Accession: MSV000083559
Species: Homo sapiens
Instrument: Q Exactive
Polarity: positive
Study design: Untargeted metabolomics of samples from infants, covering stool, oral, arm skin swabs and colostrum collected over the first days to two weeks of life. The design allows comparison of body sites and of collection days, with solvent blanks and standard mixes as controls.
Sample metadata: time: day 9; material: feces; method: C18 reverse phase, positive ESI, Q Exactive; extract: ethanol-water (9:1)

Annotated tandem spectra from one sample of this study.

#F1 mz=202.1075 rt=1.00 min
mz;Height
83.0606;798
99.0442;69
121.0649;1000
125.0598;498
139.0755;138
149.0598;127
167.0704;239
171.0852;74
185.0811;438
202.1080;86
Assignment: Likely formula C9H12O4 ([M+NH4]+, ion C9H16NO4+).
Assigned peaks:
99.0442: C5H7O2+
121.0649: C8H9O+
125.0598: C7H9O2+
139.0755: C8H11O2+
149.0598: C9H9O2+
167.0704: C9H11O3+
185.0811: C9H13O4+
202.1080: precursor

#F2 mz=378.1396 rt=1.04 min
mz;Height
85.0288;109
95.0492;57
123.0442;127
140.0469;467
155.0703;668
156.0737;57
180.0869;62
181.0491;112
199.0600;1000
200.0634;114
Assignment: [M+NH4]+ of C15H20O10: Glucosyringic acid, COc1cc(C(=O)O)cc(OC)c1OC1OC(CO)C(O)C(O)C1O, or an isomer much like it. Likely class: Tannins.
Candidates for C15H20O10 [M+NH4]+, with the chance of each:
0.40 Glucosyringic acid, COc1cc(C(=O)O)cc(OC)c1OC1OC(CO)C(O)C(O)C1O
0.12 Benzoic acid + 1O, 2MeO, O-Hex, COc1cc(C(=O)OC2OC(CO)C(O)C(O)C2O)cc(OC)c1O
0.48 something else
Assigned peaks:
85.0288: C4H5O2+
95.0492: C6H7O+
123.0442: C7H7O2+
140.0469: C7H8O3+•
155.0703: C8H11O3+
180.0869: C6H14NO5+
181.0491: C9H9O4+
199.0600: C9H11O5+

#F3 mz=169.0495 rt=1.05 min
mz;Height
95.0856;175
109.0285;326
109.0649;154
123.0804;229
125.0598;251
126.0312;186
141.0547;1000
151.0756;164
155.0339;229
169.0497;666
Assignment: Likely formula C8H8O4 ([M+H]+, ion C8H9O4+).
Candidates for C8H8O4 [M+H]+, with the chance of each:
0.18 2,6-Dimethoxyquinone, COC1=CC(=O)C=C(OC)C1=O
0.14 2,5-Dimethoxy-1,4-benzoquinone, COC1=CC(=O)C(OC)=CC1=O
0.05 4,5-dimethoxycyclohexa-3,5-diene-1,2-dione, COC1=CC(=O)C(=O)C=C1OC
0.04 3,5-dimethoxycyclohexa-3,5-diene-1,2-dione, COC1=CC(=O)C(=O)C(OC)=C1
0.59 something else
Assigned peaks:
109.0285: C6H5O2+
125.0598: C7H9O2+
126.0312: C6H6O3+•
141.0547: C7H9O3+
155.0339: C7H7O4+
169.0497: precursor

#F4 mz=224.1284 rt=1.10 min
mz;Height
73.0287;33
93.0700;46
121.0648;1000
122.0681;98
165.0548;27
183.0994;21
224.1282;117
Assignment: Ion formula C12H18NO3+; adduct and structure open.
Assigned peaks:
93.0700: C7H9+
121.0648: C8H9O+
224.1282: precursor

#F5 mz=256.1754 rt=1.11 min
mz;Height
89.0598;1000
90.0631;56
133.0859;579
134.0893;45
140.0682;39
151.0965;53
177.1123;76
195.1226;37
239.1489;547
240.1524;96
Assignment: [M+NH4]+ of C10H22O6: pentaethylene glycol, OCCOCCOCCOCCOCCO. Likely class: Organooxygen compounds.
Candidates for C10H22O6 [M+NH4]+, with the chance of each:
0.91 pentaethylene glycol, OCCOCCOCCOCCOCCO
0.09 something else
Assigned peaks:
89.0598: C4H9O2+ (*CCOCCO)
133.0859: C6H13O3+ (*CCOCCOCCO)
151.0965: C6H15O4+ (*OCCOCCOCCO)
177.1123: C8H17O4+ (*CCOCCOCCOCCO)
239.1489: C10H23O6+

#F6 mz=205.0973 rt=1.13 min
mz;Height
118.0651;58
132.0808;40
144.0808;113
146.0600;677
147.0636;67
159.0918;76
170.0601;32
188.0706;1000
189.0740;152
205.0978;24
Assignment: Tryptophan, C11H12N2O2, [M+H]+, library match (level 2). SMILES NC(Cc1c[nH]c2ccccc12)C(=O)O Alternative with the same formula: O=C(O)CNCc1c[nH]c2ccccc12. (Organoheterocyclic compounds / Indoles and derivatives).
Assigned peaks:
118.0651: C8H8N+
132.0808: C9H10N+
144.0808: C10H10N+
146.0600: C9H8NO+
159.0918: C10H11N2+
170.0601: C11H8NO+
188.0706: C11H10NO2+
205.0978: precursor

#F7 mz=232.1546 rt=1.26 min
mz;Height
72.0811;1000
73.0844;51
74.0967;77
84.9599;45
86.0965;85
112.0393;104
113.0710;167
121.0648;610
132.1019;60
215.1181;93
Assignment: Ion formula C11H22NO4+; adduct and structure open. Likely class: Carboxylic acids and derivatives.
Assigned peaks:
72.0811: C4H10N+
74.0967: C4H12N+
86.0965: C5H12N+
112.0393: C5H6NO2+
121.0648: C8H9O+
132.1019: C6H14NO2+

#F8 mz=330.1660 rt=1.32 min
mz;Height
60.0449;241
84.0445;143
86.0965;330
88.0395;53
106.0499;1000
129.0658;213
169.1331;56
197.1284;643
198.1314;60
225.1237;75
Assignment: Ion formula C14H24N3O6+; adduct and structure open. Likely class: Carboxylic acids and derivatives.
Candidates, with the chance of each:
0.12 Glu-Leu-Ser, CC(C)CC(NC(=O)C(N)CCC(=O)O)C(=O)NC(CO)C(=O)O as [M+H-H2O]+
0.07 CC(C)CC(NC(=O)C1CCC(=O)N1)C(=O)NC(CO)C(=O)O as [M+H]+ (in silico)
0.04 Glu-Ile-Ser, CCC(C)C(NC(=O)C(N)CCC(=O)O)C(=O)NC(CO)C(=O)O as [M+H-H2O]+
0.77 something else
Assigned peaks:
60.0449: C2H6NO+
84.0445: C4H6NO+
86.0965: C5H12N+
88.0395: C3H6NO2+
106.0499: C3H8NO3+
129.0658: C5H9N2O2+
169.1331: C9H17N2O+
197.1284: C10H17N2O2+
225.1237: C11H17N2O3+

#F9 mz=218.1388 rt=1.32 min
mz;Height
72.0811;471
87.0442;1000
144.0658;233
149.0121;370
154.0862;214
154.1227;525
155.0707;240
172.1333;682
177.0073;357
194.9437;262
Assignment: Ion formula C10H20NO4+; adduct and structure open. Likely class: Carboxylic acids and derivatives.
Assigned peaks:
72.0811: C4H10N+
87.0442: C4H7O2+
144.0658: C6H10NO3+
154.0862: C8H12NO2+
154.1227: C9H16NO+
155.0707: C8H11O3+
172.1333: C9H18NO2+

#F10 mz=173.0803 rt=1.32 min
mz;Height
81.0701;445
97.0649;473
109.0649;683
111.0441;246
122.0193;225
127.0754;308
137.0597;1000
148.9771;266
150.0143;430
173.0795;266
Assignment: Ion formula C8H13O4+; adduct and structure open.
Assigned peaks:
81.0701: C6H9+
97.0649: C6H9O+
109.0649: C7H9O+
111.0441: C6H7O2+
127.0754: C7H11O2+
137.0597: C8H9O2+
173.0795: precursor

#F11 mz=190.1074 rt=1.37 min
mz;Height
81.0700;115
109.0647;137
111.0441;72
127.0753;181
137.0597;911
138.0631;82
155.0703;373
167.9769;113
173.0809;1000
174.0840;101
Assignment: Likely formula C8H12O4 ([M+NH4]+, ion C8H16NO4+).
Assigned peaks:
81.0700: C6H9+
109.0647: C7H9O+
111.0441: C6H7O2+
127.0753: C7H11O2+
137.0597: C8H9O2+
155.0703: C8H11O3+
173.0809: C8H13O4+

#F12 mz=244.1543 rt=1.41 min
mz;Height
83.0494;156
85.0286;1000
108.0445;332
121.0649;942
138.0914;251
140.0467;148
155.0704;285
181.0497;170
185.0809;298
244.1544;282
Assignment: Level 3: CAR 5:1 | C12H21NO4 | [M+H]+. The chain is known only by its carbons and double bonds.
Assigned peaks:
83.0494: C5H7O+
85.0286: C4H5O2+
108.0445: C6H6NO+
121.0649: C8H9O+
138.0914: C8H12NO+
140.0467: C7H8O3+•
155.0704: C8H11O3+
185.0809: C9H13O4+
244.1544: precursor

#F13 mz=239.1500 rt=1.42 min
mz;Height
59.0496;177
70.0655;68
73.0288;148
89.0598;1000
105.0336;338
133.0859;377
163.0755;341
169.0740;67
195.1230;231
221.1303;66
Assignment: Ion formula C10H23O6+; adduct and structure open. Likely class: Organooxygen compounds. Possibly formed in the source.
Assigned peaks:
59.0496: C3H7O+
73.0288: C3H5O2+
89.0598: C4H9O2+
105.0336: C7H5O+
133.0859: C6H13O3+
195.1230: C8H19O5+

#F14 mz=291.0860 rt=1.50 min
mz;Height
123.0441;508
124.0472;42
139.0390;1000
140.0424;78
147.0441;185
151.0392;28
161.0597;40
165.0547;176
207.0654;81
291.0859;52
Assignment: Neutral formula C15H14O6 ([M+H]+); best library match epicatechin, SMILES Oc1cc(O)c2c(c1)OC(c1ccc(O)c(O)c1)C(O)C2. Ambiguous: 3`,4,4`,5,7-Pentahydroxyflavan (Oc1cc(O)c2c(c1)OC(c1ccc(O)c(O)c1)CC2O) fits too. Compound class: Phenylpropanoids and polyketides > Flavonoids.
Assigned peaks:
123.0441: C7H7O2+
139.0390: C7H7O3+
147.0441: C9H7O2+
151.0392: C8H7O3+
161.0597: C10H9O2+
165.0547: C9H9O3+
207.0654: C11H11O4+
291.0859: precursor

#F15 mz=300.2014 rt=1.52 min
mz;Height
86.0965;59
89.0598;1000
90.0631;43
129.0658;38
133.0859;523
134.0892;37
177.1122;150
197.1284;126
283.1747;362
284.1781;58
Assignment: [M+NH4]+ of C12H26O7: Hexaethylene glycol, OCCOCCOCCOCCOCCOCCO. Likely class: Organooxygen compounds.
Candidates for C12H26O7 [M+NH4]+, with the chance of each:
0.92 Hexaethylene glycol, OCCOCCOCCOCCOCCOCCO
0.08 something else
Assigned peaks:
89.0598: C4H9O2+ (*CCOCCO)
133.0859: C6H13O3+ (*CCOCCOCCO)
283.1747: C12H27O7+

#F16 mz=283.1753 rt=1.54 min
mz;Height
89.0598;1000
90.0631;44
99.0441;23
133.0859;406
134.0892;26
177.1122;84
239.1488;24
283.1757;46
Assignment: C12H26O7, seen as [M+H]+. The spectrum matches Hexaethylene glycol, OCCOCCOCCOCCOCCOCCO (MSI level 2). Belongs to Organic oxygen compounds > Organooxygen compounds. Possibly an in-source product of F15.
Assigned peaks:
89.0598: C4H9O2+ (*CCOCCO)
133.0859: C6H13O3+ (*CCOCCOCCO)
177.1122: C8H17O4+ (*CCOCCOCCOCCO)
239.1488: C10H23O6+
283.1757: precursor

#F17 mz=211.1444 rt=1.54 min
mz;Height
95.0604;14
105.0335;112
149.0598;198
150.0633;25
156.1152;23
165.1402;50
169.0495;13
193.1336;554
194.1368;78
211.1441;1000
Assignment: Ion formula C11H19N2O2+; adduct and structure open. Possibly formed in the source.
Assigned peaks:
105.0335: C7H5O+
193.1336: C11H17N2O+
211.1441: precursor

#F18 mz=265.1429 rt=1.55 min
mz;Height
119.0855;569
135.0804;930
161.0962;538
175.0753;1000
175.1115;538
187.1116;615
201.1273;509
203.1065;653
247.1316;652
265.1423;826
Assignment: Ion formula C15H21O4+; adduct and structure open.
Assigned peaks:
119.0855: C9H11+
135.0804: C9H11O+
161.0962: C11H13O+
175.0753: C11H11O2+
175.1115: C12H15O+
187.1116: C13H15O+
201.1273: C14H17O+
203.1065: C13H15O2+
247.1316: C15H19O3+
265.1423: precursor

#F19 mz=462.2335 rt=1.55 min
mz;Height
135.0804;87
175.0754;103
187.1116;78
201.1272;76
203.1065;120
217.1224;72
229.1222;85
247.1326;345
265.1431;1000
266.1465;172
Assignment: Likely formula C21H32O10 ([M+NH4]+, ion C21H36NO10+). Likely class: Prenol lipids.
Candidates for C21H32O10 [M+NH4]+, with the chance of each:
0.28 dihydrophaseic acid 4-O-glucoside, CC(C=CC1(O)C2(C)COC1(C)CC(OC1OC(CO)C(O)C(O)C1O)C2)=CC(=O)O
0.05 CC1C2(OC3OC(CO)C(O)C(O)C3O)CC34CC(=O)OC3(CC(O)C4C)C1(C)CO2
0.67 something else
Assigned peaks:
135.0804: C9H11O+
175.0754: C11H11O2+
187.1116: C13H15O+
201.1272: C14H17O+
203.1065: C13H15O2+
217.1224: C14H17O2+
229.1222: C15H17O2+
247.1326: C15H19O3+
265.1431: C15H21O4+

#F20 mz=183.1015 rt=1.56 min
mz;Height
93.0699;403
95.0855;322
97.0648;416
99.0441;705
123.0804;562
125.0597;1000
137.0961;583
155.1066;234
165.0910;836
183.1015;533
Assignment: Ion formula C10H15O3+; adduct and structure open.
Assigned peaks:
93.0699: C7H9+
95.0855: C7H11+
97.0648: C6H9O+
99.0441: C5H7O2+
123.0804: C8H11O+
125.0597: C7H9O2+
137.0961: C9H13O+
155.1066: C9H15O2+
165.0910: C10H13O2+
183.1015: precursor

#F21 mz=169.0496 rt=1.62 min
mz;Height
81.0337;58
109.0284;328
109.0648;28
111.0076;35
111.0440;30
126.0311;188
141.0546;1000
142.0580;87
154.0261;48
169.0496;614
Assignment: Likely formula C8H8O4 ([M+H]+, ion C8H9O4+).
Candidates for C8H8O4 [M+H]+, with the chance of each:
0.30 2,6-Dimethoxyquinone, COC1=CC(=O)C=C(OC)C1=O
0.17 2,5-Dimethoxy-1,4-benzoquinone, COC1=CC(=O)C(OC)=CC1=O
0.09 4,5-dimethoxycyclohexa-3,5-diene-1,2-dione, COC1=CC(=O)C(=O)C=C1OC
0.05 3,5-dimethoxycyclohexa-3,5-diene-1,2-dione, COC1=CC(=O)C(=O)C(OC)=C1
0.39 something else
Assigned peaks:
81.0337: C5H5O+
109.0284: C6H5O2+
126.0311: C6H6O3+•
141.0546: C7H9O3+
169.0496: precursor

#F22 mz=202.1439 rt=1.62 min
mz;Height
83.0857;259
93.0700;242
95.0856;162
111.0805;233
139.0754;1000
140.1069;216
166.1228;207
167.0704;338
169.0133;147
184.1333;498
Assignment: Ion formula C10H20NO3+; adduct and structure open.
Assigned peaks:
83.0857: C6H11+
93.0700: C7H9+
95.0856: C7H11+
111.0805: C7H11O+
139.0754: C8H11O2+
166.1228: C10H16NO+
184.1333: C10H18NO2+

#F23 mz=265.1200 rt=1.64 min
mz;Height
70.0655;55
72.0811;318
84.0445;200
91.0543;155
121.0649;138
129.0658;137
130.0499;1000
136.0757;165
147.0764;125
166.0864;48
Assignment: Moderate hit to Phenylacetylglutamine, NC(=O)CCC(NC(=O)Cc1ccccc1)C(=O)O; C13H16N2O4 as [M+H]+. The formula is firmer than the structure. Class: Carboxylic acids and derivatives.
Assigned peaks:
84.0445: C4H6NO+
91.0543: C7H7+
129.0658: C5H9N2O2+
130.0499: C5H8NO3+
136.0757: C8H10NO+
147.0764: C5H11N2O3+

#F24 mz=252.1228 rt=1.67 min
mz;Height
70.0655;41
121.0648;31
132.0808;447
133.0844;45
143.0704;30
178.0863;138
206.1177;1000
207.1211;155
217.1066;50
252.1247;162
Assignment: Likely formula C13H17NO4 ([M+H]+, ion C13H18NO4+). Likely class: Carboxylic acids and derivatives.
Candidates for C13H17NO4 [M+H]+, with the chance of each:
0.19 2-[(2-ethoxy-2-oxoethyl)amino]-3-phenylpropanoic acid, CCOC(=O)CNC(Cc1ccccc1)C(=O)O
0.13 2-[(2-ethoxyacetyl)amino]-3-phenylpropanoic acid, CCOCC(=O)NC(Cc1ccccc1)C(=O)O
0.68 something else
Assigned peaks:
70.0655: C4H8N+
132.0808: C9H10N+
178.0863: C10H12NO2+
206.1177: C12H16NO2+
252.1247: precursor

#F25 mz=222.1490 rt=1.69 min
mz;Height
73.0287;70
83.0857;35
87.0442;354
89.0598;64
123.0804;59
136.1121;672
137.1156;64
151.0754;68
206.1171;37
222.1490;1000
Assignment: Ion formula C13H20NO2+; adduct and structure open.
Assigned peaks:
73.0287: C3H5O2+
83.0857: C6H11+
87.0442: C4H7O2+
123.0804: C8H11O+
136.1121: C9H14N+
151.0754: C9H11O2+
206.1171: C12H16NO2+
222.1490: precursor

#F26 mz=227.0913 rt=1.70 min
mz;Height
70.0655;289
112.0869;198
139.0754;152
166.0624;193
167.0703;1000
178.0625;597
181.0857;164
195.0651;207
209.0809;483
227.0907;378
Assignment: The ion is best explained as C11H15O5+.
Assigned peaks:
139.0754: C8H11O2+
166.0624: C9H10O3+•
167.0703: C9H11O3+
178.0625: C10H10O3+•
181.0857: C10H13O3+
195.0651: C10H11O4+
209.0809: C11H13O4+
227.0907: precursor

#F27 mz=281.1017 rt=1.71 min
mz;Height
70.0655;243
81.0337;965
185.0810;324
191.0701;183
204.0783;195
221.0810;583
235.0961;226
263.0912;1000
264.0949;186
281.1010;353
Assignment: Level 4: C14H17O6+.
Assigned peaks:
81.0337: C5H5O+
185.0810: C9H13O4+
191.0701: C11H11O3+
204.0783: C12H12O3+•
221.0810: C12H13O4+
235.0961: C13H15O4+
263.0912: C14H15O5+
281.1010: precursor

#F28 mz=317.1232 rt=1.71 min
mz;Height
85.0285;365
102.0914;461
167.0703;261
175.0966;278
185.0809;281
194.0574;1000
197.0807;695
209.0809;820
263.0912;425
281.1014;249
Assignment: Likely formula C14H20O8 ([M+H]+, ion C14H21O8+).
Assigned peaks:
85.0285: C4H5O2+
167.0703: C9H11O3+
175.0966: C8H15O4+
185.0809: C9H13O4+
194.0574: C10H10O4+•
197.0807: C10H13O4+
209.0809: C11H13O4+
263.0912: C14H15O5+
281.1014: C14H17O6+

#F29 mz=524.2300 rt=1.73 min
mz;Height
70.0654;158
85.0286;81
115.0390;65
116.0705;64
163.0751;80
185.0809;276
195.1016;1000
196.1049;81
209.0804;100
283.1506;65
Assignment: Likely formula C22H34O13 ([M+NH4]+, ion C22H38NO13+).
Assigned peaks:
85.0286: C4H5O2+
115.0390: C5H7O3+
163.0751: C10H11O2+
185.0809: C9H13O4+
195.1016: C11H15O3+
209.0804: C11H13O4+

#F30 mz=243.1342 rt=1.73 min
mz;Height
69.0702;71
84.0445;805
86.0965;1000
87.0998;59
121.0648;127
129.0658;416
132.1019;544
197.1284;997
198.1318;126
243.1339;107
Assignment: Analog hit: Pyroglutamylvaline | CC(C)C(NC(=O)C1CCC(=O)N1)C(=O)O | [M+H]+ | delta +14.0157 | +CH2. Ion C11H19N2O4+, neutral C11H18N2O4. Likely change: one more CH2 (methylated form or homolog). The link is tentative.
Assigned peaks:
69.0702: C5H9+
84.0445: C4H6NO+
86.0965: C5H12N+
129.0658: C5H9N2O2+
132.1019: C6H14NO2+
197.1284: C10H17N2O2+
243.1339: precursor
